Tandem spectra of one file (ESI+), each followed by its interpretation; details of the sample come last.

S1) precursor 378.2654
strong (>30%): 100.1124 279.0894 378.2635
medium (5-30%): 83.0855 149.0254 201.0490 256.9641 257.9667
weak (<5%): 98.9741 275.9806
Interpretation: C22H36NO4+; most likely C22H35NO4 as [M+H]+. No structure assigned. Confidence 0.93. Retention 1.2 min.
Annotated peaks: 378.2635 precursor; 100.1124 C6H14N+; 83.0855 C6H11+

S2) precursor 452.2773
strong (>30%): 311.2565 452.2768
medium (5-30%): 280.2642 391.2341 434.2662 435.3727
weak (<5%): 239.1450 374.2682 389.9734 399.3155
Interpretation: lysophosphatidylethanolamine; LPE 16:1; C21H42NO7P; [M+H]+. Double-bond position and branching are not determined. Retention 1.2 min.
Annotated peaks: 452.2768 precursor; 434.2662 C21H41NO6P+ (loss of H2O); 311.2565 C19H35O3+ (loss of C2H8NO4P); 280.2642 C18H34NO+ (loss of C3H9O6P); 239.1450 C17H19O+

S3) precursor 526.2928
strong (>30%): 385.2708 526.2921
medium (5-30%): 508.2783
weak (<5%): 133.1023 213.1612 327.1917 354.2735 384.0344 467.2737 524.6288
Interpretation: Lipid: LPE 22:6 (C27H44NO7P, [M+H]+). Retention 1.3 min.

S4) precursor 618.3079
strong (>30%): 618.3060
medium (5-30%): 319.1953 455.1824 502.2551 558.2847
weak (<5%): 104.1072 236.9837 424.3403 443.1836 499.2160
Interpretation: Unassigned. Retention 1.3 min.

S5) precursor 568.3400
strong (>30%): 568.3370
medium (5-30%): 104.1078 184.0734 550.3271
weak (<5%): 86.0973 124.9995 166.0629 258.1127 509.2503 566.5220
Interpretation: Fragments are those of a lysophosphatidylcholine. Mass fits LPC 22:6, C30H50NO7P, as [M+H]+. Double-bond position and branching are not determined. Retention 1.3 min.
Annotated peaks: 568.3370 precursor; 550.3271 C30H49NO6P+ (loss of H2O); 184.0734 C5H15NO4P+; 124.9995 C2H6O4P+; 104.1078 C5H14NO+; 86.0973 C5H12N+

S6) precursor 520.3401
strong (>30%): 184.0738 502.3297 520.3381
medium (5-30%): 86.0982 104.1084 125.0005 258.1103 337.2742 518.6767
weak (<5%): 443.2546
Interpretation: Level 3: LPC 18:2 | C26H50NO7P | [M+H]+. Double-bond position and branching are not determined. Retention 1.4 min.
Annotated peaks: 520.3381 precursor; 502.3297 C26H49NO6P+ (loss of H2O); 443.2546 C23H40O6P+ (loss of C3H11NO); 337.2742 C21H37O3+ (loss of C5H14NO4P); 258.1103 C8H21NO6P+; 184.0738 C5H15NO4P+; 125.0005 C2H6O4P+; 104.1084 C5H14NO+

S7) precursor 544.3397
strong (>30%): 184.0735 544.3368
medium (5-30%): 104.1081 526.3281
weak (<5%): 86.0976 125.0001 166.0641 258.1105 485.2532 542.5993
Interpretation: Level 3: LPC 20:4 | C28H50NO7P | [M+H]+. The chain is known only by its carbons and double bonds. Retention 1.4 min.
Annotated peaks: 544.3368 precursor; 526.3281 C28H49NO6P+ (loss of H2O); 184.0735 C5H15NO4P+; 125.0001 C2H6O4P+; 104.1081 C5H14NO+; 86.0976 C5H12N+

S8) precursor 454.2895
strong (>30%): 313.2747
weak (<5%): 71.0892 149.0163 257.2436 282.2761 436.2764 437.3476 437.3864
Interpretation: Lipid: LPE 16:0 (C21H44NO7P, [M+H]+). Branching and the place of the chain on the backbone are not determined. Retention 1.6 min.
Annotated peaks: 313.2747 C19H37O3+ (loss of C2H8NO4P)

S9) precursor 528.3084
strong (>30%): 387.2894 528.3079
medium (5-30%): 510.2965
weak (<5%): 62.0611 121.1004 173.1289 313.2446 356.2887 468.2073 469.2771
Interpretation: LPE 22:5, C27H46NO7P, [M+H]+; lysophosphatidylethanolamine by its class-specific fragments. The chain is known only by its carbons and double bonds. Retention 1.6 min.
Annotated peaks: 528.3079 precursor; 510.2965 C27H45NO6P+ (loss of H2O); 387.2894 C25H39O3+ (loss of C2H8NO4P)

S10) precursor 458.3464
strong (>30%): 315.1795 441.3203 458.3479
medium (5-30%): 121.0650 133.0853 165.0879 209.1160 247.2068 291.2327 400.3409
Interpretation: C25H48NO6+; most likely C25H44O6 as [M+NH4]+. No structure assigned. Confidence 0.99. Retention 1.6 min.
Annotated peaks: 458.3479 precursor; 441.3203 C25H45O6+ (loss of NH3); 400.3409 C23H46NO4+ (loss of C2H2O2); 315.1795 C16H27O6+ (loss of C9H21N); 247.2068 C17H27O+; 209.1160 C12H17O3+; 121.0650 C8H9O+
Ranked candidates for C25H44O6 [M+NH4]+: CCCCCCC(C)(C)c1ccc(OCCOCCOCCOCCOCCO)cc1 0.50; CCCCCCCCCc1ccc(OCCOCCOCCOCCOCCO)cc1 0.06; CCC(C)CCC(CC)c1ccc(OCCOCCOCCOCCOCCO)cc1 0.04; CCCCCC(C)(CC)c1ccc(OCCOCCOCCOCCOCCO)cc1 0.04; not listed 0.36

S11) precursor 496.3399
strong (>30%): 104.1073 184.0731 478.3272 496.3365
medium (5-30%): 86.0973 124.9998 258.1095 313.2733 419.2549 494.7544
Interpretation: Lipid: LPC 16:0 (C24H50NO7P, [M+H]+). Branching and the place of the chain on the backbone are not determined. Retention 1.6 min.
Annotated peaks: 496.3365 precursor; 478.3272 C24H49NO6P+ (loss of H2O); 419.2549 C21H40O6P+ (loss of C3H11NO); 313.2733 C19H37O3+ (loss of C5H14NO4P); 258.1095 C8H21NO6P+; 184.0731 C5H15NO4P+; 124.9998 C2H6O4P+; 104.1073 C5H14NO+; 86.0973 C5H12N+

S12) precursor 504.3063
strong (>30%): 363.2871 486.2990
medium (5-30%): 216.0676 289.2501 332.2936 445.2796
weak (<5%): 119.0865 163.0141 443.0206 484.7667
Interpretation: [M+H]+ of LPE 20:3, C25H46NO7P (rule-based lipid annotation). The chain is known only by its carbons and double bonds. Retention 1.7 min.
Annotated peaks: 486.2990 C25H45NO6P+ (loss of H2O); 332.2936 C22H38NO+ (loss of C3H9O6P); 216.0676 C12H10NO3+

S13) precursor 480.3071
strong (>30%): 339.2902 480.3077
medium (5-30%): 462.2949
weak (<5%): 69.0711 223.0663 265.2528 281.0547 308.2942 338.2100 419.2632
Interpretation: Lipid: LPE 18:1 (C23H46NO7P, [M+H]+). Double-bond position and branching are not determined. Retention 1.8 min.
Annotated peaks: 480.3077 precursor; 339.2902 C21H39O3+ (loss of C2H8NO4P)

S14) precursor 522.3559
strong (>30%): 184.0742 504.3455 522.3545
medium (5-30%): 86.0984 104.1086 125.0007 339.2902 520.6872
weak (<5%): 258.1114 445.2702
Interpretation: Fragments are those of a lysophosphatidylcholine. Mass fits LPC 18:1, C26H52NO7P, as [M+H]+. Double-bond position and branching are not determined. Retention 1.8 min.
Annotated peaks: 522.3545 precursor; 504.3455 C26H51NO6P+ (loss of H2O); 445.2702 C23H42O6P+ (loss of C3H11NO); 339.2902 C21H39O3+ (loss of C5H14NO4P); 184.0742 C5H15NO4P+; 125.0007 C2H6O4P+

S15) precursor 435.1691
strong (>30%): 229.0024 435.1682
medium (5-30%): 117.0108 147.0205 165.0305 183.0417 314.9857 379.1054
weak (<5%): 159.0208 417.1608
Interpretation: C19H33O7P2+; most likely C19H32O7P2 as [M+H]+. No structure assigned. Likely class: Benzene and substituted derivatives. Confidence 0.94. Retention 1.9 min.
Annotated peaks: 435.1682 precursor; 417.1608 C19H31O6P2+ (loss of H2O); 379.1054 C15H25O7P2+ (loss of C4H8); 229.0024 C5H11O6P2+; 165.0305 C5H10O4P+; 159.0208 C6H8O3P+; 147.0205 C5H8O3P+
Ranked candidates for C19H32O7P2 [M+H]+: CC(C)(C)c1ccc(OP2OCC(CO)(COP(O)O)CO2)c(C(C)(C)C)c1 (in silico) 0.20; not listed 0.80

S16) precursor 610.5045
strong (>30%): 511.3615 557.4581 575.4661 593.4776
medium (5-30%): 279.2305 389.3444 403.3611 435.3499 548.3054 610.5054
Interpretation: C36H68NO6+; most likely C36H64O6 as [M+NH4]+. No structure assigned. Confidence 0.97. Retention 2.0 min.
Annotated peaks: 610.5054 precursor; 593.4776 C36H65O6+ (loss of NH3); 575.4661 C36H63O5+ (loss of H2O + NH3); 557.4581 C36H61O4+ (loss of 2 H2O + NH3); 435.3499 C27H47O4+ (loss of C9H21NO2); 389.3444 C26H45O2+; 279.2305 C18H31O2+

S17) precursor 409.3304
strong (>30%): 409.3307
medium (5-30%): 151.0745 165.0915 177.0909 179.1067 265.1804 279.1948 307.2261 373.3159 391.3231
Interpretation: Precursor ion composition C25H45O4+; no structure assigned. Retention 2.1 min.
Annotated peaks: 409.3307 precursor; 391.3231 C25H43O3+ (loss of H2O); 307.2261 C19H31O3+ (loss of C6H14O); 279.1948 C17H27O3+ (loss of C8H18O); 265.1804 C16H25O3+ (loss of C9H20O); 179.1067 C11H15O2+; 177.0909 C11H13O2+; 165.0915 C10H13O2+; 151.0745 C9H11O2+

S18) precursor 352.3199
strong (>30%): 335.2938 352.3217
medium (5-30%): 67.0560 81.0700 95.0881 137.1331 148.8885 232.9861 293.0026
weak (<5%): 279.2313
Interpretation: The ion is C22H42NO2+. Confidence 1.00. Retention 2.2 min.
Annotated peaks: 352.3217 precursor; 335.2938 C22H39O2+ (loss of NH3); 279.2313 C18H31O2+ (loss of C4H11N); 137.1331 C10H17+; 81.0700 C6H9+

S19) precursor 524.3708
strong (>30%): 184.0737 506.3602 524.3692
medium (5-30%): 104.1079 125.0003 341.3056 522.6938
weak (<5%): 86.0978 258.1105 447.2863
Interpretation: [M+H]+ of LPC 18:0, C26H54NO7P (rule-based lipid annotation). Branching and the place of the chain on the backbone are not determined. Retention 2.5 min.
Annotated peaks: 524.3692 precursor; 506.3602 C26H53NO6P+ (loss of H2O); 447.2863 C23H44O6P+ (loss of C3H11NO); 341.3056 C21H41O3+ (loss of C5H14NO4P); 258.1105 C8H21NO6P+; 184.0737 C5H15NO4P+; 125.0003 C2H6O4P+; 104.1079 C5H14NO+; 86.0978 C5H12N+

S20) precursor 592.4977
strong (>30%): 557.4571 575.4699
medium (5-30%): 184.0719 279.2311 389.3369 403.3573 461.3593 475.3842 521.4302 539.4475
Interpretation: C36H66NO5+; most likely C36H62O5 as [M+NH4]+. No structure assigned. Confidence 0.91. Retention 2.7 min.
Annotated peaks: 575.4699 C36H63O5+ (loss of NH3); 557.4571 C36H61O4+ (loss of H2O + NH3); 539.4475 C36H59O3+ (loss of 2 H2O + NH3); 403.3573 C27H47O2+ (loss of C9H19NO3); 279.2311 C18H31O2+

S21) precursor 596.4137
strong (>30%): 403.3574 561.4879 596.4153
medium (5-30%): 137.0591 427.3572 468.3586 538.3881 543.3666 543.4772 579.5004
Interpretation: C33H58NO8+; most likely C33H54O8 as [M+NH4]+. No structure assigned. Confidence 0.97. Retention 2.9 min.
Annotated peaks: 596.4153 precursor; 543.3666 C33H51O6+ (loss of 2 H2O + NH3); 427.3572 C29H47O2+ (loss of C4H11NO6); 403.3574 C27H47O2+ (loss of C6H11NO6); 137.0591 C8H9O2+

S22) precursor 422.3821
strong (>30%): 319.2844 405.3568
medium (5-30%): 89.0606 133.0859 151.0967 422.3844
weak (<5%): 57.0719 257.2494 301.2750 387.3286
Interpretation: C23H52NO5+; most likely C23H48O5 as [M+NH4]+. No structure assigned. Likely class: Organooxygen compounds. Confidence 0.97. Retention 2.9 min.
Annotated peaks: 422.3844 precursor; 405.3568 C23H49O5+ (loss of NH3); 319.2844 C18H39O4+ (loss of C5H13NO); 151.0967 C6H15O4+

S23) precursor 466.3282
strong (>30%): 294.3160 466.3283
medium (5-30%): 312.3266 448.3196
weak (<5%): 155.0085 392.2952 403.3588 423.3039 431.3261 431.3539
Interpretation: C23H49NO6P+; most likely C23H48NO6P as [M+H]+. No structure assigned. Confidence 0.98. Retention 3.0 min.
Annotated peaks: 466.3283 precursor; 448.3196 C23H47NO5P+ (loss of H2O); 392.2952 C20H43NO4P+ (loss of C3H6O2); 312.3266 C20H42NO+ (loss of C3H7O5P); 294.3160 C20H40N+ (loss of C3H9O6P)

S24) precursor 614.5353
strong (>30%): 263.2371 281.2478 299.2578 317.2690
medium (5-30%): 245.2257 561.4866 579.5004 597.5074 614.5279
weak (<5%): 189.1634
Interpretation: C36H72NO6+; most likely C36H68O6 as [M+NH4]+. No structure assigned. Confidence 0.91. Retention 3.0 min.
Annotated peaks: 597.5074 C36H69O6+ (loss of NH3); 579.5004 C36H67O5+ (loss of H2O + NH3); 561.4866 C36H65O4+ (loss of 2 H2O + NH3); 317.2690 C18H37O4+; 299.2578 C18H35O3+; 281.2478 C18H33O2+; 263.2371 C18H31O+; 245.2257 C18H29+

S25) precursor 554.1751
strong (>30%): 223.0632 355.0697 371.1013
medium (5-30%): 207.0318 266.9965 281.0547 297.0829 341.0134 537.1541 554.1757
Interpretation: No annotation. Retention 3.1 min.

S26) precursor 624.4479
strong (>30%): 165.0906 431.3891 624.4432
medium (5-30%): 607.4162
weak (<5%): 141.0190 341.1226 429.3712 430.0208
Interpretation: C35H62NO8+; most likely C35H58O8 as [M+NH4]+. No structure assigned. Confidence 1.00. Retention 3.2 min.
Annotated peaks: 624.4432 precursor; 431.3891 C29H51O2+ (loss of C6H11NO6); 165.0906 C10H13O2+
Ranked candidates for C35H58O8 [M+NH4]+: Cc1c(C)c2c(c(C)c1OC1OC(C(=O)O)C(O)C(O)C1O)CCC(C)(CCCC(C)CCCC(C)CCCC(C)C)O2 (in silico) 0.23; not listed 0.77

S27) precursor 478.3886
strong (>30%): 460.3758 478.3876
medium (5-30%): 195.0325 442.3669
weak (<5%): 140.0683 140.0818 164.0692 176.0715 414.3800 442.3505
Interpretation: The ion is C29H52NO4+. Confidence 0.99. Retention 3.5 min.
Annotated peaks: 478.3876 precursor; 460.3758 C29H50NO3+ (loss of H2O); 442.3669 C29H48NO2+ (loss of 2 H2O); 176.0715 C10H10NO2+

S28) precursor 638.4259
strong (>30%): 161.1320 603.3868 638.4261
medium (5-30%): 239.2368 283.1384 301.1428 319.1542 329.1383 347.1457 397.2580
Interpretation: C35H60NO9+; most likely C35H56O9 as [M+NH4]+. No structure assigned. Confidence 0.92. Retention 3.6 min.
Annotated peaks: 638.4261 precursor; 603.3868 C35H55O8+ (loss of H2O + NH3); 397.2580 C22H37O6+; 329.1383 C19H21O5+; 319.1542 C18H23O5+; 301.1428 C18H21O4+; 283.1384 C11H23O8+; 239.2368 C16H31O+; 161.1320 C12H17+

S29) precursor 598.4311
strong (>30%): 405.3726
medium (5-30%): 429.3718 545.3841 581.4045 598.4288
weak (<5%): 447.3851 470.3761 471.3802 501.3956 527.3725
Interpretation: C33H60NO8+; most likely C33H56O8 as [M+NH4]+. No structure assigned. Confidence 0.95. Retention 3.9 min.
Annotated peaks: 598.4288 precursor; 581.4045 C33H57O8+ (loss of NH3); 545.3841 C33H53O6+ (loss of 2 H2O + NH3); 429.3718 C29H49O2+ (loss of C4H11NO6); 405.3726 C27H49O2+ (loss of C6H11NO6)
Ranked candidates for C33H56O8 [M+NH4]+: CCCCCCCCCCCCCCCCCCCCCc1cc(O)cc(OC2OC(C(=O)O)C(O)C(O)C2O)c1 (in silico) 0.21; not listed 0.79

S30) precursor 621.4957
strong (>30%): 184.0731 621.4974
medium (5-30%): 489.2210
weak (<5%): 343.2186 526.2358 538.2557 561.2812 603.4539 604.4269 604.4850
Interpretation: SM 28:0;O2, C33H69N2O6P, [M+H]+; sphingomyelin by its class-specific fragments. Retention 4.0 min.
Annotated peaks: 621.4974 precursor; 184.0731 C5H15NO4P+

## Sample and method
Organism: Homo sapiens
Material: blood plasma
Time: baseline before first ECT
Treatment: electroconvulsive therapy
Method: QTOF positive mode
Clinical group: treatment-resistant depression
Dataset: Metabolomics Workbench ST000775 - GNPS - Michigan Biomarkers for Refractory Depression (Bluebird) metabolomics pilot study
